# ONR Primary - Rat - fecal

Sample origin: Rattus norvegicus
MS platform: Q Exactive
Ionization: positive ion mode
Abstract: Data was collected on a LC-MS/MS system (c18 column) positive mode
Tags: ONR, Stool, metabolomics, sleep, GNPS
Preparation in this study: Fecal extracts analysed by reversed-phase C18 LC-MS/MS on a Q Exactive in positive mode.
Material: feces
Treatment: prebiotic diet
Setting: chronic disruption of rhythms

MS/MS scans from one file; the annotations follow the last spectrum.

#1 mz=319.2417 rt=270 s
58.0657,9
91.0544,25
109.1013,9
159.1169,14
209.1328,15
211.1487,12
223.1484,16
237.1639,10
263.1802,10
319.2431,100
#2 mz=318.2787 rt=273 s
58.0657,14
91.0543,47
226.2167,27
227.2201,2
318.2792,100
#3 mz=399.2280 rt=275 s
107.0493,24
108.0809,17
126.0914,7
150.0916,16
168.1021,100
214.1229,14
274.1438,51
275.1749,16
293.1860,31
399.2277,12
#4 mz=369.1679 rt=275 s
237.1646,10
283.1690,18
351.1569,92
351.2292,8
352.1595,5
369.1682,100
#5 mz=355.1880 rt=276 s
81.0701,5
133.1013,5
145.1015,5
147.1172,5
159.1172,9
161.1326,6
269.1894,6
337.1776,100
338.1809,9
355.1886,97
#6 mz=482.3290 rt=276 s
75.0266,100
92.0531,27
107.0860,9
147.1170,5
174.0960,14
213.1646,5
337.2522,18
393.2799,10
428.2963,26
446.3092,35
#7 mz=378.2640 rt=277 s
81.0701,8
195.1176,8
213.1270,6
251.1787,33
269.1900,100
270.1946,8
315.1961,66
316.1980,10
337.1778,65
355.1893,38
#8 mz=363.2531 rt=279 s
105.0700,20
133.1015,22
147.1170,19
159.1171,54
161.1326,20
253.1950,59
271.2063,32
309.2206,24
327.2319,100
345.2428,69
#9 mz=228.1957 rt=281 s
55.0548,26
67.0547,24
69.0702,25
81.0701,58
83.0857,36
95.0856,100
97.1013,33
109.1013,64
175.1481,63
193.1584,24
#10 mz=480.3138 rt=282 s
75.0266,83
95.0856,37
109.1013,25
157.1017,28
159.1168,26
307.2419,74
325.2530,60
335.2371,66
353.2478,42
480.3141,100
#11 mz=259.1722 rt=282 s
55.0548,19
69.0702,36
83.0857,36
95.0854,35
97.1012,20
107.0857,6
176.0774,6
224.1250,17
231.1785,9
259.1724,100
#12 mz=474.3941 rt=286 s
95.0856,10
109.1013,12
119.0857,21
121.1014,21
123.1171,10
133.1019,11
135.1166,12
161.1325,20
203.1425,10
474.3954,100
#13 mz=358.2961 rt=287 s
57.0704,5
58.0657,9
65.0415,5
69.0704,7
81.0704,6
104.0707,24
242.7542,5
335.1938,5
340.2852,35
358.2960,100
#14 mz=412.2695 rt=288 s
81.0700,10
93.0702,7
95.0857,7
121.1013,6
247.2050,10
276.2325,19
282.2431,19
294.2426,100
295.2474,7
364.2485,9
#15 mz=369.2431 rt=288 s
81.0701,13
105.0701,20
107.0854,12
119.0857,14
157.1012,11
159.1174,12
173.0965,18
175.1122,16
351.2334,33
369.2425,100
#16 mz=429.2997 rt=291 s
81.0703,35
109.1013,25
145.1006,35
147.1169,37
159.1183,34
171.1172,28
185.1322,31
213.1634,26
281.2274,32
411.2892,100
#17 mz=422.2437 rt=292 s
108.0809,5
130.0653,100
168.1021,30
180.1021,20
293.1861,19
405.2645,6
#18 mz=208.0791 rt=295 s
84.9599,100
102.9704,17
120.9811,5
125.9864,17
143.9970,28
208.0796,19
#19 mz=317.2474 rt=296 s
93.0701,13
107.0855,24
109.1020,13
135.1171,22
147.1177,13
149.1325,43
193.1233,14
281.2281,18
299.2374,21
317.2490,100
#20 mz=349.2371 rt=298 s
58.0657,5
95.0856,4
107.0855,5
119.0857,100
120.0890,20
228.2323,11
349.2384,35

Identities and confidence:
1 (319.2417): The ion is C24H31+.
Annotated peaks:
- 91.0544: C7H7+
- 109.1013: C8H13+
- 159.1169: C12H15+
- 209.1328: C16H17+
- 211.1487: C16H19+
- 223.1484: C17H19+ loss of C7H12
- 237.1639: C18H21+ loss of C6H10
- 263.1802: C20H23+ loss of C4H8
- 319.2431: C24H31+ (precursor)
2 (318.2787): Likely formula C21H36NO ([M]+, ion C21H36NO+). Likely class: Benzene and substituted derivatives.
Annotated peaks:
- 58.0657: C3H8N+
- 91.0543: C7H7+
- 226.2167: C14H28NO+ loss of C7H8
- 318.2792: C21H36NO+ (precursor)
Possible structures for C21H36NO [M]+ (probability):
- CC(=O)CCCCCCCCCC[N+](C)(C)Cc1ccccc1 (in silico) 23%
- none of these 77%
3 (399.2280): Likely formula C23H30N2O4 ([M+H]+, ion C23H31N2O4+).
Annotated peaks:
- 107.0493: C7H7O+
- 108.0809: C7H10N+
- 126.0914: C7H12NO+
- 150.0916: C9H12NO+
- 168.1021: C9H14NO2+
- 214.1229: C14H16NO+
- 274.1438: C16H20NO3+
- 275.1749: C16H23N2O2+
- 293.1860: C16H25N2O3+
- 399.2277: C23H31N2O4+ (precursor)
4 (369.1679): Likely formula C20H26O5 ([M+Na]+, ion C20H26NaO5+). Likely class: Prenol lipids.
Annotated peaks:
- 237.1646: C18H21+
- 283.1690: C19H23O2+ loss of CH3NaO3
- 351.1569: C20H24NaO4+ loss of H2O
- 369.1682: C20H26NaO5+ (precursor)
5 (355.1880): Likely formula C20H28O4 ([M+Na]+, ion C20H28NaO4+). Likely class: Prenol lipids.
Annotated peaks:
- 81.0701: C6H9+
- 133.1013: C10H13+
- 145.1015: C11H13+
- 147.1172: C11H15+
- 159.1172: C12H15+
- 161.1326: C12H17+
- 269.1894: C19H25O+ loss of CH3NaO3
- 337.1776: C20H26NaO3+ loss of H2O
- 355.1886: C20H28NaO4+ (precursor)
6 (482.3290): Likely formula C27H47NO4S ([M+H]+, ion C27H48NO4S+). Likely class: Steroids and steroid derivatives.
Annotated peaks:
- 75.0266: C3H7S+
- 92.0531: C3H10NS+
- 107.0860: C8H11+
- 147.1170: C11H15+
- 213.1646: C16H21+
- 337.2522: C24H33O+
- 446.3092: C27H44NO2S+ loss of 2 H2O
Possible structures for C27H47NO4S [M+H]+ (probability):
- CSCCNC(=O)CCC(C)C1CCC2C3C(O)CC4CC(O)CCC4(C)C3CC(O)C12C 45%
- CSCCNC(=O)CCC(C)C1CCC2C3C(O)C(O)C4CC(O)CCC4(C)C3CCC12C 14%
- CSCCNC(=O)CCC(C)C1C(O)CC2C3C(O)CC4CC(O)CCC4(C)C3CCC21C (in silico) 3%
- none of these 38%
7 (378.2640): Likely formula C22H32O4 ([M+NH4]+, ion C22H36NO4+). Likely class: Prenol lipids.
Annotated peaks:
- 81.0701: C6H9+
- 195.1176: C15H15+
- 251.1787: C19H23+
- 269.1900: C19H25O+
- 315.1961: C20H27O3+ loss of C2H9NO
8 (363.2531): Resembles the [M+H-H2O]+ spectrum of aphidicolin (CC1(CO)C(O)CCC2(C)C1CCC1CC3CC12CCC3(O)CO, m/z 321.2424); the precursor differs by +C2H2O. Ion formula C22H35O4+. The link is tentative.
Annotated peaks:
- 105.0700: C8H9+
- 133.1015: C10H13+
- 147.1170: C11H15+
- 159.1171: C12H15+
- 161.1326: C12H17+
- 309.2206: C22H29O+ loss of 3 H2O
- 327.2319: C22H31O2+ loss of 2 H2O
- 345.2428: C22H33O3+ loss of H2O
9 (228.1957): The ion is C13H26NO2+.
Annotated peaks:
- 55.0548: C4H7+
- 67.0547: C5H7+
- 69.0702: C5H9+
- 81.0701: C6H9+
- 83.0857: C6H11+
- 95.0856: C7H11+
- 97.1013: C7H13+
- 109.1013: C8H13+
- 175.1481: C13H19+ loss of 2 H2O + NH3
- 193.1584: C13H21O+ loss of H2O + NH3
10 (480.3138): The ion is C27H46NO4S+. Likely class: Steroids and steroid derivatives.
Annotated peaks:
- 75.0266: C3H7S+
- 95.0856: C7H11+
- 109.1013: C8H13+
- 157.1017: C12H13+
- 159.1168: C12H15+
- 325.2530: C23H33O+
- 335.2371: C24H31O+
- 353.2478: C24H33O2+
- 480.3141: C27H46NO4S+ (precursor)
11 (259.1722): Ion formula probably C14H27O2S+.
Annotated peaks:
- 55.0548: C4H7+
- 69.0702: C5H9+
- 83.0857: C6H11+
- 95.0854: C7H11+
- 97.1012: C7H13+
- 107.0857: C8H11+
- 231.1785: C13H27OS+ loss of CO
- 259.1724: C14H27O2S+ (precursor)
12 (474.3941): Likely formula C30H48O3 ([M+NH4]+, ion C30H52NO3+).
Annotated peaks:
- 95.0856: C7H11+
- 109.1013: C8H13+
- 119.0857: C9H11+
- 121.1014: C9H13+
- 123.1171: C9H15+
- 133.1019: C10H13+
- 135.1166: C10H15+
- 161.1325: C12H17+
- 203.1425: C14H19O+
- 474.3954: C30H52NO3+ (precursor)
13 (358.2961): Ion formula probably C20H40NO4+.
Annotated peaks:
- 57.0704: C4H9+
- 58.0657: C3H8N+
- 69.0704: C5H9+
- 81.0704: C6H9+
- 104.0707: C4H10NO2+
- 340.2852: C20H38NO3+ loss of H2O
- 358.2960: C20H40NO4+ (precursor)
14 (412.2695): The ion is C22H38NO6+.
Annotated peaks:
- 81.0700: C6H9+
- 93.0702: C7H9+
- 95.0857: C7H11+
- 121.1013: C9H13+
- 247.2050: C17H27O+
- 276.2325: C18H30NO+
- 282.2431: C17H32NO2+
- 294.2426: C18H32NO2+
- 364.2485: C21H34NO4+ loss of CH4O2
15 (369.2431): The ion is C24H33O3+. Likely class: Steroids and steroid derivatives.
Annotated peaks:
- 81.0701: C6H9+
- 105.0701: C8H9+
- 107.0854: C8H11+
- 119.0857: C9H11+
- 157.1012: C12H13+
- 159.1174: C12H15+
- 173.0965: C12H13O+
- 175.1122: C12H15O+
- 351.2334: C24H31O2+ loss of H2O
- 369.2425: C24H33O3+ (precursor)
16 (429.2997): The ion is C27H41O4+. Likely class: Steroids and steroid derivatives.
Annotated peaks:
- 81.0703: C6H9+
- 109.1013: C8H13+
- 145.1006: C11H13+
- 147.1169: C11H15+
- 171.1172: C13H15+
- 185.1322: C14H17+
- 213.1634: C16H21+
- 281.2274: C21H29+
- 411.2892: C27H39O3+ loss of H2O
17 (422.2437): Likely formula C25H31N3O3 ([M+H]+, ion C25H32N3O3+).
Annotated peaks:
- 108.0809: C7H10N+
- 130.0653: C9H8N+
- 168.1021: C9H14NO2+
- 180.1021: C10H14NO2+
- 293.1861: C16H25N2O3+
18 (208.0791): No annotation.
19 (317.2474): The ion is C21H33O2+.
Annotated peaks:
- 93.0701: C7H9+
- 107.0855: C8H11+
- 109.1020: C8H13+
- 135.1171: C10H15+
- 147.1177: C11H15+
- 149.1325: C11H17+
- 193.1233: C12H17O2+
- 299.2374: C21H31O+ loss of H2O
- 317.2490: C21H33O2+ (precursor)
20 (349.2371): The ion is C21H33O4+.
Annotated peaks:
- 95.0856: C7H11+
- 107.0855: C8H11+
- 119.0857: C9H11+
- 349.2384: C21H33O4+ (precursor)
